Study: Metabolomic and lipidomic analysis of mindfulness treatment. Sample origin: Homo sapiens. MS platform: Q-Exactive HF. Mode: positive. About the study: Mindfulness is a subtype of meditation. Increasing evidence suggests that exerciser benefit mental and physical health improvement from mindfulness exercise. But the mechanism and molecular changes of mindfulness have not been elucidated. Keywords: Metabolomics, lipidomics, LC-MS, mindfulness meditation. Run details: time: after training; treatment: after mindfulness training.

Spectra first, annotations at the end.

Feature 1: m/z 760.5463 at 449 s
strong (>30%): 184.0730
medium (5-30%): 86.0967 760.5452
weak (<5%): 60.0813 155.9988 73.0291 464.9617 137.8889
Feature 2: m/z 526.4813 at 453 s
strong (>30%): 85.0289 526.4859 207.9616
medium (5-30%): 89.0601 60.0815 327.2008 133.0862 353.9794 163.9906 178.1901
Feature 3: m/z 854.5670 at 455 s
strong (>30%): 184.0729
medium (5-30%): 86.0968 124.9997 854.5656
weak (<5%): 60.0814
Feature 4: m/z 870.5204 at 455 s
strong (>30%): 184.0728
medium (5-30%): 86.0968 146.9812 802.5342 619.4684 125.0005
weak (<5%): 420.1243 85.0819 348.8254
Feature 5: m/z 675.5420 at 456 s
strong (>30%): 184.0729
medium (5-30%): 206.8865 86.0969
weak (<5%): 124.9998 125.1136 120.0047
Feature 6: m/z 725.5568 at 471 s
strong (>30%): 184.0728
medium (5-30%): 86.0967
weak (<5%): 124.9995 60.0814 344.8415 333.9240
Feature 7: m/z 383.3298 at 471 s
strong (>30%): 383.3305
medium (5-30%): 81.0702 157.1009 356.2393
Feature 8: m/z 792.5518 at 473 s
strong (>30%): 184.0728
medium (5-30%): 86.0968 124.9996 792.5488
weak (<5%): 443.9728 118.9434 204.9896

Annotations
1 (760.5463): C41H79NO9P+; most likely C41H78NO9P as [M+H]+. No structure assigned. Likely class: Glycerophospholipids.
Peak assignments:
- 760.5452 C41H79NO9P+ precursor
- 184.0730 C5H15NO4P+
- 86.0967 C5H12N+
2 (526.4813): Composition C32H64NO4+; not identified further. Likely class: Fatty Acyls. Confidence 0.99.
Peak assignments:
- 526.4859 C32H64NO4+ precursor
- 85.0289 C4H5O2+
- 60.0815 C3H10N+
3 (854.5670): Lipid: PC 42:10 (C50H80NO8P, [M+H]+). Only the total of carbons and double bonds is known.
Peak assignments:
- 854.5656 C50H81NO8P+ precursor
- 184.0729 C5H15NO4P+
- 124.9997 C2H6O4P+
- 86.0968 C5H12N+
4 (870.5204): No annotation.
5 (675.5420): Lipid: SM 32:1;O2 (C37H75N2O6P, [M+H]+). Sum composition; the individual chains are not resolved.
Peak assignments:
- 184.0729 C5H15NO4P+
- 124.9998 C2H6O4P+
- 86.0969 C5H12N+
6 (725.5568): Lipid SM 36:4;O2 (C41H77N2O6P, [M+H]+); chains and positions are not fixed. Confidence 0.90.
Peak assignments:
- 184.0728 C5H15NO4P+
- 124.9995 C2H6O4P+
- 86.0967 C5H12N+
7 (383.3298): Composition C27H43O+; not identified further. Likely class: Steroids and steroid derivatives.
Peak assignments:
- 383.3305 C27H43O+ precursor
- 157.1009 C12H13+
- 81.0702 C6H9+
Ranked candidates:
- CC(C=O)CCCC(C)C1CCC2C3C=CC4=CCCCC4(C)C3CCC12C as [M+H]+, p=0.13
- CC(C)CCCC(C)C1CCC2C3C(C=O)=C4C=CCCC4(C)C3CCC12C as [M+H]+, p=0.10
- CC(C)CCCC(C)C1CCC2C3C=CC4(OO)CC(O)CCC4(C)C3CCC12C as [M+H-2H2O]+, p=0.08
- CC(C)CCCC(C)C1CCC2C3CC(=O)C4=CC=CCC4(C)C3CCC12C as [M+H]+, p=0.06
- CC(C)CCCC(C)C1CCC2C3C=CC4CC(=O)C=CC4(C)C3CCC12C as [M+H]+, p=0.05
- none of these, p=0.58
8 (792.5518): Composition C45H79NO8P+; not identified further. Likely class: Glycerophospholipids.
Peak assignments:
- 792.5488 C45H79NO8P+ precursor
- 184.0728 C5H15NO4P+
- 124.9996 C2H6O4P+
- 86.0968 C5H12N+
